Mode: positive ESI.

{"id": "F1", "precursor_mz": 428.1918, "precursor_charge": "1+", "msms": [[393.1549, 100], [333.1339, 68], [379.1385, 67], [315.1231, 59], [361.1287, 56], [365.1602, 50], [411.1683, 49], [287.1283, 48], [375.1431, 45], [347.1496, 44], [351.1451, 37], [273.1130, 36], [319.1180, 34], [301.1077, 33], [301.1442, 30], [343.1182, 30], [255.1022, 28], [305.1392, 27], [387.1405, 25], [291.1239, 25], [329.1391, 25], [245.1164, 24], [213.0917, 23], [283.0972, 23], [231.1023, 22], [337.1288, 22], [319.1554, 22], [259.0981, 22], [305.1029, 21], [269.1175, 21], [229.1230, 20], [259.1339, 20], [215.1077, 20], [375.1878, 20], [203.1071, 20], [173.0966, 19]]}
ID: Ion C20H30NO9+, likely [M+NH4]+ of C20H26O9; structure open. It comes off at 361 s.
Peaks: 173.0966: C12H13O+ | 203.1071: C13H15O2+ | 213.0917: C14H13O2+ | 215.1077: C14H15O2+ | 229.1230: C15H17O2+ | 231.1023: C14H15O3+ | 259.1339: C16H19O3+ | 269.1175: C17H17O3+ | 283.0972: C17H15O4+ | 287.1283: C17H19O4+ | 291.1239: C16H19O5+ | 301.1077: C17H17O5+ | 301.1442: C18H21O4+ | 305.1392: C17H21O5+ | 315.1231: C18H19O5+ | 319.1180: C17H19O6+ | 319.1554: C18H23O5+ | 329.1391: C19H21O5+ | 333.1339: C18H21O6+ | 337.1288: C17H21O7+ | 343.1182: C19H19O6+ | 347.1496: C19H23O6+ | 351.1451: C18H23O7+ | 361.1287: C19H21O7+ | 365.1602: C19H25O7+ | 375.1431: C20H23O7+ | 379.1385: C19H23O8+ | 393.1549: C20H25O8+

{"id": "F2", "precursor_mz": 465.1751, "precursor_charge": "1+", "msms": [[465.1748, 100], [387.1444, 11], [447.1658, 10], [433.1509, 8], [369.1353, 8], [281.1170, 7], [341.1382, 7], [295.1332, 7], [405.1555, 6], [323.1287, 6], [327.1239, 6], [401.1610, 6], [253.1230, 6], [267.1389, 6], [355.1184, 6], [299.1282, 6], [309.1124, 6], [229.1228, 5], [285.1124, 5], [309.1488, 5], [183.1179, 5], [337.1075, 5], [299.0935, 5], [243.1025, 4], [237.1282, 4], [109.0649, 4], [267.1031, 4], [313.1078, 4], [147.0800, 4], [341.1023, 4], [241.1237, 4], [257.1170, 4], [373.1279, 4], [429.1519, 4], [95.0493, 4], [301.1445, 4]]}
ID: Tentative composition C23H29O10+. It comes off at 357 s.
Peaks: 95.0493: C6H7O+ | 109.0649: C7H9O+ | 147.0800: C10H11O+ | 183.1179: C14H15+ | 229.1228: C15H17O2+ | 237.1282: C17H17O+ | 243.1025: C15H15O3+ | 253.1230: C17H17O2+ | 257.1170: C16H17O3+ | 267.1389: C18H19O2+ | 281.1170: C18H17O3+ | 285.1124: C17H17O4+ | 295.1332: C19H19O3+ | 299.1282: C18H19O4+ | 301.1445: C18H21O4+ | 309.1488: C20H21O3+ | 313.1078: C18H17O5+ | 323.1287: C20H19O4+ | 327.1239: C19H19O5+ | 337.1075: C20H17O5+ | 341.1382: C20H21O5+ | 355.1184: C20H19O6+ | 373.1279: C20H21O7+ | 387.1444: C21H23O7+ | 401.1610: C22H25O7+ | 405.1555: C21H25O8+ | 433.1509: C22H25O9+ | 447.1658: C23H27O9+ | 465.1748: precursor

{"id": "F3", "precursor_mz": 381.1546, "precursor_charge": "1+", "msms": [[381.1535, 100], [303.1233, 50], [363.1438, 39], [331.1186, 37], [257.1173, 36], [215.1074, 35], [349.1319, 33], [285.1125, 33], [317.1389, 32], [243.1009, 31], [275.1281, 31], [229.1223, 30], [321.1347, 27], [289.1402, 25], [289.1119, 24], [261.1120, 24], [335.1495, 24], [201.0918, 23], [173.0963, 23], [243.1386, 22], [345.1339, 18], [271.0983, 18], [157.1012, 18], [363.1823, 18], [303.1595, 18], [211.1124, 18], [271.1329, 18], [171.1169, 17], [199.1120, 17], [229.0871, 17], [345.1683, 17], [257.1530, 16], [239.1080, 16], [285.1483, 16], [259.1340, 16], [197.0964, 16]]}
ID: The ion is C19H25O8+. It comes off at 366 s.
Peaks: 157.1012: C12H13+ | 171.1169: C13H15+ | 173.0963: C12H13O+ | 197.0964: C14H13O+ | 199.1120: C14H15O+ | 201.0918: C13H13O2+ | 211.1124: C15H15O+ | 215.1074: C14H15O2+ | 229.0871: C14H13O3+ | 229.1223: C15H17O2+ | 243.1009: C15H15O3+ | 243.1386: C16H19O2+ | 257.1173: C16H17O3+ | 257.1530: C17H21O2+ | 259.1340: C16H19O3+ | 261.1120: C15H17O4+ | 271.1329: C17H19O3+ | 275.1281: C16H19O4+ | 285.1125: C17H17O4+ | 285.1483: C18H21O3+ | 303.1233: C17H19O5+ | 303.1595: C18H23O4+ | 317.1389: C18H21O5+ | 321.1347: C17H21O6+ | 331.1186: C18H19O6+ | 335.1495: C18H23O6+ | 345.1339: C19H21O6+ | 363.1438: C19H23O7+ | 381.1535: precursor

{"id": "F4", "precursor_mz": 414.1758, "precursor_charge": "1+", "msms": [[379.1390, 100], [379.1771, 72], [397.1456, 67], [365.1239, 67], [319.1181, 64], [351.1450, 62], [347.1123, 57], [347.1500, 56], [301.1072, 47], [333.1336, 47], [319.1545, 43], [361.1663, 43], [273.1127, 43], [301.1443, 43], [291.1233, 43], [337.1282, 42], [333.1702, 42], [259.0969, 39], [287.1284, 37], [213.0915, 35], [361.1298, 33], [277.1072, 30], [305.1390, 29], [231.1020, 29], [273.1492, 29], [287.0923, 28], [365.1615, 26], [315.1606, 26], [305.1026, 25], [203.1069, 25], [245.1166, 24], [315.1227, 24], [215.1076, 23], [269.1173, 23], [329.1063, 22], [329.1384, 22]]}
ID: Ion C19H28NO9+, likely [M+NH4]+ of C19H24O9; structure open. It comes off at 358 s.
Peaks: 203.1069: C13H15O2+ | 213.0915: C14H13O2+ | 215.1076: C14H15O2+ | 231.1020: C14H15O3+ | 245.1166: C15H17O3+ | 269.1173: C17H17O3+ | 273.1127: C16H17O4+ | 273.1492: C17H21O3+ | 277.1072: C15H17O5+ | 287.0923: C16H15O5+ | 287.1284: C17H19O4+ | 291.1233: C16H19O5+ | 301.1072: C17H17O5+ | 301.1443: C18H21O4+ | 305.1026: C16H17O6+ | 305.1390: C17H21O5+ | 315.1227: C18H19O5+ | 319.1181: C17H19O6+ | 319.1545: C18H23O5+ | 333.1336: C18H21O6+ | 337.1282: C17H21O7+ | 347.1123: C18H19O7+ | 351.1450: C18H23O7+ | 361.1298: C19H21O7+ | 365.1239: C18H21O8+ | 379.1390: C19H23O8+

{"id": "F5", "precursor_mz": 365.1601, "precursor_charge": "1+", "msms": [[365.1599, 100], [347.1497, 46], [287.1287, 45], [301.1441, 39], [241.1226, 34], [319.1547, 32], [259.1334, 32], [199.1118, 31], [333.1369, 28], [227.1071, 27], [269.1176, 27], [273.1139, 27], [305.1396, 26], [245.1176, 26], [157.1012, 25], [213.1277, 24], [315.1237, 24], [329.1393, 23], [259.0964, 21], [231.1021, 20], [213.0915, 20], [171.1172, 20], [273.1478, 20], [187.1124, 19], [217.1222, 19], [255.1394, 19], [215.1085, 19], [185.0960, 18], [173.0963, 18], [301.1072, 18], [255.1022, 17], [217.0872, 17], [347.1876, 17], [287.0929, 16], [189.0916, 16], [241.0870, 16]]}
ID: The ion is C19H25O7+. It comes off at 355 s.
Peaks: 157.1012: C12H13+ | 171.1172: C13H15+ | 173.0963: C12H13O+ | 185.0960: C13H13O+ | 187.1124: C13H15O+ | 189.0916: C12H13O2+ | 199.1118: C14H15O+ | 213.0915: C14H13O2+ | 213.1277: C15H17O+ | 217.1222: C14H17O2+ | 227.1071: C15H15O2+ | 231.1021: C14H15O3+ | 241.1226: C16H17O2+ | 245.1176: C15H17O3+ | 255.1022: C16H15O3+ | 259.0964: C15H15O4+ | 259.1334: C16H19O3+ | 269.1176: C17H17O3+ | 287.1287: C17H19O4+ | 301.1072: C17H17O5+ | 301.1441: C18H21O4+ | 305.1396: C17H21O5+ | 315.1237: C18H19O5+ | 319.1547: C18H23O5+ | 329.1393: C19H21O5+ | 347.1497: C19H23O6+ | 365.1599: precursor

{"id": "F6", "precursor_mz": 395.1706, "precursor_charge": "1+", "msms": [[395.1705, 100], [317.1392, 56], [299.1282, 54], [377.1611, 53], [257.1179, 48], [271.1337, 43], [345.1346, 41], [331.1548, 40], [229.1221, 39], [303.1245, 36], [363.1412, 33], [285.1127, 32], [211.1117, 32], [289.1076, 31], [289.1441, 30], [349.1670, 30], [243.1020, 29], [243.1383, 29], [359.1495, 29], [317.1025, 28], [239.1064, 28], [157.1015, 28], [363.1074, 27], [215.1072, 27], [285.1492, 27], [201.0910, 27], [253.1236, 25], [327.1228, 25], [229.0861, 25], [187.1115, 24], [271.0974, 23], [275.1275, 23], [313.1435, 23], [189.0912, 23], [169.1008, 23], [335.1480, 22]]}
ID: The ion is C20H27O8+. It comes off at 360 s.
Peaks: 157.1015: C12H13+ | 169.1008: C13H13+ | 187.1115: C13H15O+ | 189.0912: C12H13O2+ | 201.0910: C13H13O2+ | 211.1117: C15H15O+ | 215.1072: C14H15O2+ | 229.0861: C14H13O3+ | 229.1221: C15H17O2+ | 243.1020: C15H15O3+ | 243.1383: C16H19O2+ | 253.1236: C17H17O2+ | 257.1179: C16H17O3+ | 271.1337: C17H19O3+ | 275.1275: C16H19O4+ | 285.1127: C17H17O4+ | 285.1492: C18H21O3+ | 289.1076: C16H17O5+ | 289.1441: C17H21O4+ | 299.1282: C18H19O4+ | 313.1435: C19H21O4+ | 317.1025: C17H17O6+ | 317.1392: C18H21O5+ | 327.1228: C19H19O5+ | 331.1548: C19H23O5+ | 345.1346: C19H21O6+ | 359.1495: C20H23O6+ | 377.1611: C20H25O7+ | 395.1705: precursor

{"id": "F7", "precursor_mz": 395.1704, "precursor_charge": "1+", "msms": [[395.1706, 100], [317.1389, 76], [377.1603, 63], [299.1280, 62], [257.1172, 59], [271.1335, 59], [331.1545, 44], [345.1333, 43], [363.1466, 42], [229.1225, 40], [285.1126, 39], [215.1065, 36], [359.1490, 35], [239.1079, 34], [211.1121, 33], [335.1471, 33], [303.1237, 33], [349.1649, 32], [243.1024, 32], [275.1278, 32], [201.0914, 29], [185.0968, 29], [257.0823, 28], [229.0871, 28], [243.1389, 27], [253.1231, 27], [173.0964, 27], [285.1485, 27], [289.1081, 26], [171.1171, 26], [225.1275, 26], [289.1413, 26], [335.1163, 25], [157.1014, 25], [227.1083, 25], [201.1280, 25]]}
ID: The ion is C20H27O8+. It comes off at 366 s.
Peaks: 157.1014: C12H13+ | 171.1171: C13H15+ | 173.0964: C12H13O+ | 185.0968: C13H13O+ | 201.0914: C13H13O2+ | 201.1280: C14H17O+ | 211.1121: C15H15O+ | 215.1065: C14H15O2+ | 225.1275: C16H17O+ | 229.0871: C14H13O3+ | 229.1225: C15H17O2+ | 243.1024: C15H15O3+ | 243.1389: C16H19O2+ | 253.1231: C17H17O2+ | 257.1172: C16H17O3+ | 271.1335: C17H19O3+ | 275.1278: C16H19O4+ | 285.1126: C17H17O4+ | 285.1485: C18H21O3+ | 289.1081: C16H17O5+ | 299.1280: C18H19O4+ | 303.1237: C17H19O5+ | 317.1389: C18H21O5+ | 331.1545: C19H23O5+ | 345.1333: C19H21O6+ | 349.1649: C19H25O6+ | 359.1490: C20H23O6+ | 377.1603: C20H25O7+ | 395.1706: precursor

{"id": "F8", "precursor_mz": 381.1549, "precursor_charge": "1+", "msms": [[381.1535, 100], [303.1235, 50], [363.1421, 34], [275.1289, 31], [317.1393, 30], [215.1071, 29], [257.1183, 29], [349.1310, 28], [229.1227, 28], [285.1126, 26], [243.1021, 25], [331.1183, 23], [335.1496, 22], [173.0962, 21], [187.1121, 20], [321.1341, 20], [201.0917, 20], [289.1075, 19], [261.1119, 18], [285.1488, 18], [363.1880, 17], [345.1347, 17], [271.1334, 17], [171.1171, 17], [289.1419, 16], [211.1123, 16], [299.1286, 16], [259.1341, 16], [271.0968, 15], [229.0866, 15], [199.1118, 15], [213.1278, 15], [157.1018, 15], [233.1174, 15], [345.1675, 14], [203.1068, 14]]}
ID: Ion C19H25O8+, likely [M+H]+ of C19H24O8; structure open. It comes off at 356 s.
Peaks: 157.1018: C12H13+ | 171.1171: C13H15+ | 173.0962: C12H13O+ | 187.1121: C13H15O+ | 199.1118: C14H15O+ | 201.0917: C13H13O2+ | 203.1068: C13H15O2+ | 211.1123: C15H15O+ | 213.1278: C15H17O+ | 215.1071: C14H15O2+ | 229.0866: C14H13O3+ | 229.1227: C15H17O2+ | 233.1174: C14H17O3+ | 243.1021: C15H15O3+ | 257.1183: C16H17O3+ | 259.1341: C16H19O3+ | 261.1119: C15H17O4+ | 271.0968: C16H15O4+ | 271.1334: C17H19O3+ | 275.1289: C16H19O4+ | 285.1126: C17H17O4+ | 285.1488: C18H21O3+ | 289.1075: C16H17O5+ | 299.1286: C18H19O4+ | 303.1235: C17H19O5+ | 317.1393: C18H21O5+ | 321.1341: C17H21O6+ | 331.1183: C18H19O6+ | 335.1496: C18H23O6+ | 345.1347: C19H21O6+ | 381.1535: precursor

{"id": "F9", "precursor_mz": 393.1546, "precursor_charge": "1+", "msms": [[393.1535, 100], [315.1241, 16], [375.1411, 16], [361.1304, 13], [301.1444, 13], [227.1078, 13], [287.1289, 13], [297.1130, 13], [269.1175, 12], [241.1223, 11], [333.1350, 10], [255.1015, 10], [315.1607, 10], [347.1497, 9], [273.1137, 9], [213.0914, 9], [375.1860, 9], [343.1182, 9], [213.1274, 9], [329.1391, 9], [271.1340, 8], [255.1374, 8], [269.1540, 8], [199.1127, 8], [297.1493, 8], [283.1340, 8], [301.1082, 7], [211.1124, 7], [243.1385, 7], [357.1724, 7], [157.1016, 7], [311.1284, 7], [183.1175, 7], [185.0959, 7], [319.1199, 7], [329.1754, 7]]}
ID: Ion C20H25O8+, likely [M+H]+ of C20H24O8; structure open. It comes off at 360 s.
Peaks: 157.1016: C12H13+ | 183.1175: C14H15+ | 185.0959: C13H13O+ | 199.1127: C14H15O+ | 211.1124: C15H15O+ | 213.0914: C14H13O2+ | 213.1274: C15H17O+ | 227.1078: C15H15O2+ | 241.1223: C16H17O2+ | 243.1385: C16H19O2+ | 255.1015: C16H15O3+ | 255.1374: C17H19O2+ | 269.1175: C17H17O3+ | 269.1540: C18H21O2+ | 271.1340: C17H19O3+ | 283.1340: C18H19O3+ | 287.1289: C17H19O4+ | 297.1130: C18H17O4+ | 297.1493: C19H21O3+ | 301.1082: C17H17O5+ | 301.1444: C18H21O4+ | 311.1284: C19H19O4+ | 315.1241: C18H19O5+ | 329.1391: C19H21O5+ | 343.1182: C19H19O6+ | 347.1497: C19H23O6+ | 393.1535: precursor

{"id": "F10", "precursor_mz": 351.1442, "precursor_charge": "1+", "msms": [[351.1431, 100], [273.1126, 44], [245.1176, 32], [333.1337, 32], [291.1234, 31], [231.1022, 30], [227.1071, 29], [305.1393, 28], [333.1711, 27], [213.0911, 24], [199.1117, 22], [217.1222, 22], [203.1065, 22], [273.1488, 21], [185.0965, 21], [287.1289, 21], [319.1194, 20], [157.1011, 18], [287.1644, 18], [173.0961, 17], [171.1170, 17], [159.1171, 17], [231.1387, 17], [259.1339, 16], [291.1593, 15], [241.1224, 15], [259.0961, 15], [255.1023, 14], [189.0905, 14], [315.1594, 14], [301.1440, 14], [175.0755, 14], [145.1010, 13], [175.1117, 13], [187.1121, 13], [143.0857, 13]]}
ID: The ion is C18H23O7+. It comes off at 368 s.
Peaks: 143.0857: C11H11+ | 145.1010: C11H13+ | 157.1011: C12H13+ | 159.1171: C12H15+ | 171.1170: C13H15+ | 173.0961: C12H13O+ | 175.0755: C11H11O2+ | 175.1117: C12H15O+ | 185.0965: C13H13O+ | 187.1121: C13H15O+ | 189.0905: C12H13O2+ | 199.1117: C14H15O+ | 203.1065: C13H15O2+ | 213.0911: C14H13O2+ | 217.1222: C14H17O2+ | 227.1071: C15H15O2+ | 231.1022: C14H15O3+ | 231.1387: C15H19O2+ | 241.1224: C16H17O2+ | 245.1176: C15H17O3+ | 255.1023: C16H15O3+ | 259.0961: C15H15O4+ | 259.1339: C16H19O3+ | 273.1126: C16H17O4+ | 273.1488: C17H21O3+ | 287.1289: C17H19O4+ | 291.1234: C16H19O5+ | 305.1393: C17H21O5+ | 333.1337: C18H21O6+ | 351.1431: precursor

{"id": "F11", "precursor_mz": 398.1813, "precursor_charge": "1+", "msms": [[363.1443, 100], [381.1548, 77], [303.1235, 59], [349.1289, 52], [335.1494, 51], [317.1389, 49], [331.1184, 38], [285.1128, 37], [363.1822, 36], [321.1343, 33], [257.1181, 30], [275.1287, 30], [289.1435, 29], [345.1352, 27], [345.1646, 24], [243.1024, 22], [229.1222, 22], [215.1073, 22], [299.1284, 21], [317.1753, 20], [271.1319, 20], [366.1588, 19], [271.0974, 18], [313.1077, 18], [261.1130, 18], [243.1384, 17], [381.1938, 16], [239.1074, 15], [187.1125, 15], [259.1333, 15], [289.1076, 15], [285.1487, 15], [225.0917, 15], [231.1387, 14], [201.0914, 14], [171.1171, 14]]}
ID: Ion C19H28NO8+, likely [M+NH4]+ of C19H24O8; structure open. It comes off at 359 s.
Peaks: 171.1171: C13H15+ | 187.1125: C13H15O+ | 201.0914: C13H13O2+ | 215.1073: C14H15O2+ | 229.1222: C15H17O2+ | 231.1387: C15H19O2+ | 239.1074: C16H15O2+ | 243.1384: C16H19O2+ | 257.1181: C16H17O3+ | 259.1333: C16H19O3+ | 261.1130: C15H17O4+ | 271.0974: C16H15O4+ | 275.1287: C16H19O4+ | 285.1128: C17H17O4+ | 285.1487: C18H21O3+ | 289.1076: C16H17O5+ | 289.1435: C17H21O4+ | 299.1284: C18H19O4+ | 303.1235: C17H19O5+ | 313.1077: C18H17O5+ | 317.1389: C18H21O5+ | 321.1343: C17H21O6+ | 331.1184: C18H19O6+ | 335.1494: C18H23O6+ | 349.1289: C18H21O7+ | 363.1443: C19H23O7+ | 381.1548: C19H25O8+

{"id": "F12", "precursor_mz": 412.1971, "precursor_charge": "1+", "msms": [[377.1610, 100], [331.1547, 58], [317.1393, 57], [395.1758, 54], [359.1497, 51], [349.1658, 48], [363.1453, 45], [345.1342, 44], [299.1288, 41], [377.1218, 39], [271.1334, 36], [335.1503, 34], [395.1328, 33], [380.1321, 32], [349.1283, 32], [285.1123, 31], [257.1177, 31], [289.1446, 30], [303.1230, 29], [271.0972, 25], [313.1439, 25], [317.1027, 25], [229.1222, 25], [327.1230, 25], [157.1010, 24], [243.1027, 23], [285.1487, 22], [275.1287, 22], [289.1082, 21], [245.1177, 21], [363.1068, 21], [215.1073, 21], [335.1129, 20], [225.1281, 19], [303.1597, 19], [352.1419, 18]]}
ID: Ion C20H30NO8+, likely [M+NH4]+ of C20H26O8; structure open. It comes off at 357 s.
Peaks: 157.1010: C12H13+ | 215.1073: C14H15O2+ | 225.1281: C16H17O+ | 229.1222: C15H17O2+ | 245.1177: C15H17O3+ | 271.1334: C17H19O3+ | 275.1287: C16H19O4+ | 285.1123: C17H17O4+ | 285.1487: C18H21O3+ | 289.1446: C17H21O4+ | 299.1288: C18H19O4+ | 303.1230: C17H19O5+ | 303.1597: C18H23O4+ | 313.1439: C19H21O4+ | 317.1027: C17H17O6+ | 317.1393: C18H21O5+ | 327.1230: C19H19O5+ | 331.1547: C19H23O5+ | 335.1129: C17H19O7+ | 335.1503: C18H23O6+ | 345.1342: C19H21O6+ | 349.1283: C18H21O7+ | 349.1658: C19H25O6+ | 359.1497: C20H23O6+ | 363.1453: C19H23O7+ | 377.1610: C20H25O7+

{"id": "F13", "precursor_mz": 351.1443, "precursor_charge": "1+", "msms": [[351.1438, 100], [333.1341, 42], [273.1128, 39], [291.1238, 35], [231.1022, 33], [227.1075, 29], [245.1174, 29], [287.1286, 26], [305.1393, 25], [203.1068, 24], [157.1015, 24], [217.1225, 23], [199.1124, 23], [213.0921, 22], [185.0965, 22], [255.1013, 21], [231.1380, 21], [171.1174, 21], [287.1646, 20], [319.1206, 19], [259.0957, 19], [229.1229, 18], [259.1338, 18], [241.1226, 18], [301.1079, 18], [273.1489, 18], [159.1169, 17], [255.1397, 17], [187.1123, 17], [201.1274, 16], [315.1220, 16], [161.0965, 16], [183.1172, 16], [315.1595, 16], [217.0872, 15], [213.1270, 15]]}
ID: The ion is C18H23O7+. It comes off at 358 s.
Peaks: 157.1015: C12H13+ | 159.1169: C12H15+ | 161.0965: C11H13O+ | 171.1174: C13H15+ | 183.1172: C14H15+ | 185.0965: C13H13O+ | 187.1123: C13H15O+ | 199.1124: C14H15O+ | 201.1274: C14H17O+ | 203.1068: C13H15O2+ | 213.0921: C14H13O2+ | 213.1270: C15H17O+ | 217.0872: C13H13O3+ | 217.1225: C14H17O2+ | 227.1075: C15H15O2+ | 229.1229: C15H17O2+ | 231.1022: C14H15O3+ | 231.1380: C15H19O2+ | 241.1226: C16H17O2+ | 245.1174: C15H17O3+ | 255.1013: C16H15O3+ | 259.1338: C16H19O3+ | 273.1128: C16H17O4+ | 273.1489: C17H21O3+ | 287.1286: C17H19O4+ | 291.1238: C16H19O5+ | 301.1079: C17H17O5+ | 305.1393: C17H21O5+ | 315.1220: C18H19O5+ | 333.1341: C18H21O6+ | 351.1438: precursor

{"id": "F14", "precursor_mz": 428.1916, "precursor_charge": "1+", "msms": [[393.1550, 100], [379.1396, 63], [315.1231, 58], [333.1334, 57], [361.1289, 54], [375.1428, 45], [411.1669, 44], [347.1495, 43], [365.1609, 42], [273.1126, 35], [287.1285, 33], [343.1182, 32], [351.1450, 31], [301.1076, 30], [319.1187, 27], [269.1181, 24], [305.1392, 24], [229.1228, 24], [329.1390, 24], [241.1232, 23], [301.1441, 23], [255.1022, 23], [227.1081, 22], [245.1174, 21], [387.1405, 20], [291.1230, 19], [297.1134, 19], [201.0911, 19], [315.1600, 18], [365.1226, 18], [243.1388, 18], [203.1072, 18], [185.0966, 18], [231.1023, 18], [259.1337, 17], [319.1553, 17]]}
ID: Ion C20H30NO9+, likely [M+NH4]+ of C20H26O9; structure open. It comes off at 355 s.
Peaks: 185.0966: C13H13O+ | 201.0911: C13H13O2+ | 203.1072: C13H15O2+ | 229.1228: C15H17O2+ | 231.1023: C14H15O3+ | 243.1388: C16H19O2+ | 245.1174: C15H17O3+ | 259.1337: C16H19O3+ | 269.1181: C17H17O3+ | 287.1285: C17H19O4+ | 291.1230: C16H19O5+ | 297.1134: C18H17O4+ | 301.1076: C17H17O5+ | 301.1441: C18H21O4+ | 305.1392: C17H21O5+ | 315.1231: C18H19O5+ | 315.1600: C19H23O4+ | 319.1187: C17H19O6+ | 319.1553: C18H23O5+ | 329.1390: C19H21O5+ | 333.1334: C18H21O6+ | 343.1182: C19H19O6+ | 347.1495: C19H23O6+ | 351.1450: C18H23O7+ | 361.1289: C19H21O7+ | 365.1226: C18H21O8+ | 365.1609: C19H25O7+ | 379.1396: C19H23O8+ | 393.1550: C20H25O8+ | 411.1669: C20H27O9+

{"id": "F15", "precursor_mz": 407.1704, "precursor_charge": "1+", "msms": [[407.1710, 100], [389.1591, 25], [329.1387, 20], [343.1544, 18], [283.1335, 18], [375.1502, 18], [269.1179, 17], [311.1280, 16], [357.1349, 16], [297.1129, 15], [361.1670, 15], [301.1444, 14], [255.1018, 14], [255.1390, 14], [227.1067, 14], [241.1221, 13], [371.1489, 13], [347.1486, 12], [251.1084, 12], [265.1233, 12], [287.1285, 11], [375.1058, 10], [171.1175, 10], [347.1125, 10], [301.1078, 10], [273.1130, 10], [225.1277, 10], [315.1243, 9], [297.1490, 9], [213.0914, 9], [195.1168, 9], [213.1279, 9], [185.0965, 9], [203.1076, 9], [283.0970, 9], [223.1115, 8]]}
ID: Ion C21H27O8+, likely [M+H]+ of C21H26O8; structure open. It comes off at 357 s.
Peaks: 171.1175: C13H15+ | 185.0965: C13H13O+ | 195.1168: C15H15+ | 203.1076: C13H15O2+ | 213.0914: C14H13O2+ | 213.1279: C15H17O+ | 223.1115: C16H15O+ | 225.1277: C16H17O+ | 227.1067: C15H15O2+ | 241.1221: C16H17O2+ | 255.1018: C16H15O3+ | 255.1390: C17H19O2+ | 265.1233: C18H17O2+ | 269.1179: C17H17O3+ | 273.1130: C16H17O4+ | 283.1335: C18H19O3+ | 287.1285: C17H19O4+ | 297.1129: C18H17O4+ | 297.1490: C19H21O3+ | 301.1078: C17H17O5+ | 301.1444: C18H21O4+ | 311.1280: C19H19O4+ | 329.1387: C19H21O5+ | 343.1544: C20H23O5+ | 347.1125: C18H19O7+ | 347.1486: C19H23O6+ | 357.1349: C20H21O6+ | 371.1489: C21H23O6+ | 389.1591: C21H25O7+ | 407.1710: precursor

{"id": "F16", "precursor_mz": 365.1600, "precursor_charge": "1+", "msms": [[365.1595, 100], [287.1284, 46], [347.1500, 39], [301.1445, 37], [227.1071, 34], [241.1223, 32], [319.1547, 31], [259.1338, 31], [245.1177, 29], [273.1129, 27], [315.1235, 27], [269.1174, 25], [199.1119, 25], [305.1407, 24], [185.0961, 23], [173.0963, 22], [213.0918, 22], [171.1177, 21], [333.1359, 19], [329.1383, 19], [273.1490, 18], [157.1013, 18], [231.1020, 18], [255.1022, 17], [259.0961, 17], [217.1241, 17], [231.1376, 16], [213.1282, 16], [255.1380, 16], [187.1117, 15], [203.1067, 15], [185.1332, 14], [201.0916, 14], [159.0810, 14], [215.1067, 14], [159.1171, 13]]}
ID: The ion is C19H25O7+. It comes off at 362 s.
Peaks: 157.1013: C12H13+ | 159.0810: C11H11O+ | 159.1171: C12H15+ | 171.1177: C13H15+ | 173.0963: C12H13O+ | 185.0961: C13H13O+ | 185.1332: C14H17+ | 187.1117: C13H15O+ | 199.1119: C14H15O+ | 201.0916: C13H13O2+ | 203.1067: C13H15O2+ | 213.0918: C14H13O2+ | 213.1282: C15H17O+ | 215.1067: C14H15O2+ | 227.1071: C15H15O2+ | 231.1020: C14H15O3+ | 231.1376: C15H19O2+ | 241.1223: C16H17O2+ | 245.1177: C15H17O3+ | 255.1022: C16H15O3+ | 255.1380: C17H19O2+ | 259.0961: C15H15O4+ | 259.1338: C16H19O3+ | 269.1174: C17H17O3+ | 273.1129: C16H17O4+ | 273.1490: C17H21O3+ | 287.1284: C17H19O4+ | 301.1445: C18H21O4+ | 315.1235: C18H19O5+ | 319.1547: C18H23O5+ | 329.1383: C19H21O5+ | 347.1500: C19H23O6+ | 365.1595: precursor

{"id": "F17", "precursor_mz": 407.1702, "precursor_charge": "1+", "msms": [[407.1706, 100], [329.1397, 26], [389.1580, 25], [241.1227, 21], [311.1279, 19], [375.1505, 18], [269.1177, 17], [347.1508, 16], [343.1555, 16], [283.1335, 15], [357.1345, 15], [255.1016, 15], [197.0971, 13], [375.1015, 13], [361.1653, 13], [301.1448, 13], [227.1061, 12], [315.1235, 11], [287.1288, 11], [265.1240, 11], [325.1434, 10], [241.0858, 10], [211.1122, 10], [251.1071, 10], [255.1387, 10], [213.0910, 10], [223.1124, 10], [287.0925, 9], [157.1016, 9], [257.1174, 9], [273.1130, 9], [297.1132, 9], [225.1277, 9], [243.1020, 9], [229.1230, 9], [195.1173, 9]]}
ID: Ion C21H27O8+, likely [M+H]+ of C21H26O8; structure open. It comes off at 364 s.
Peaks: 157.1016: C12H13+ | 195.1173: C15H15+ | 197.0971: C14H13O+ | 211.1122: C15H15O+ | 213.0910: C14H13O2+ | 223.1124: C16H15O+ | 225.1277: C16H17O+ | 227.1061: C15H15O2+ | 229.1230: C15H17O2+ | 241.0858: C15H13O3+ | 241.1227: C16H17O2+ | 243.1020: C15H15O3+ | 255.1016: C16H15O3+ | 255.1387: C17H19O2+ | 257.1174: C16H17O3+ | 269.1177: C17H17O3+ | 273.1130: C16H17O4+ | 283.1335: C18H19O3+ | 287.0925: C16H15O5+ | 287.1288: C17H19O4+ | 297.1132: C18H17O4+ | 301.1448: C18H21O4+ | 311.1279: C19H19O4+ | 315.1235: C18H19O5+ | 325.1434: C20H21O4+ | 329.1397: C19H21O5+ | 343.1555: C20H23O5+ | 357.1345: C20H21O6+ | 361.1653: C20H25O6+ | 407.1706: precursor

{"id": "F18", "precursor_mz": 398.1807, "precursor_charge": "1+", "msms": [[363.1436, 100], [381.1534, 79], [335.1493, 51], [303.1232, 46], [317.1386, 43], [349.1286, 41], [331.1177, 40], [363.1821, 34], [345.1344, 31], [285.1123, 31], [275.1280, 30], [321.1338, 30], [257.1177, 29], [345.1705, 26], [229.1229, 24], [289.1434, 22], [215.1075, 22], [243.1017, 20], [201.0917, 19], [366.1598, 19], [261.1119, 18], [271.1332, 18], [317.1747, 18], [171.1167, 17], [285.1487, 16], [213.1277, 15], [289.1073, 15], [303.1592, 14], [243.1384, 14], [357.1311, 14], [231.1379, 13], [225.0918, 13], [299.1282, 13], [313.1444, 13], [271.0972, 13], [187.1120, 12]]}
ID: Ion C19H28NO8+, likely [M+NH4]+ of C19H24O8; structure open. It comes off at 365 s.
Peaks: 171.1167: C13H15+ | 187.1120: C13H15O+ | 201.0917: C13H13O2+ | 213.1277: C15H17O+ | 215.1075: C14H15O2+ | 229.1229: C15H17O2+ | 231.1379: C15H19O2+ | 243.1384: C16H19O2+ | 257.1177: C16H17O3+ | 261.1119: C15H17O4+ | 271.0972: C16H15O4+ | 271.1332: C17H19O3+ | 275.1280: C16H19O4+ | 285.1123: C17H17O4+ | 285.1487: C18H21O3+ | 289.1073: C16H17O5+ | 289.1434: C17H21O4+ | 299.1282: C18H19O4+ | 303.1232: C17H19O5+ | 303.1592: C18H23O4+ | 317.1386: C18H21O5+ | 321.1338: C17H21O6+ | 331.1177: C18H19O6+ | 335.1493: C18H23O6+ | 345.1344: C19H21O6+ | 349.1286: C18H21O7+ | 363.1436: C19H23O7+

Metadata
Source given for the study: environmental samples
Mass spectrometer: Q Exactive
This injection: setting: Station M; extract: solid phase extraction (PPL), methanol; material: dissolved organic matter from seawater (PPL extract); method: C18 reverse phase, Q Exactive, positive ESI
Data set: Lab ETNP 2017 and 2018
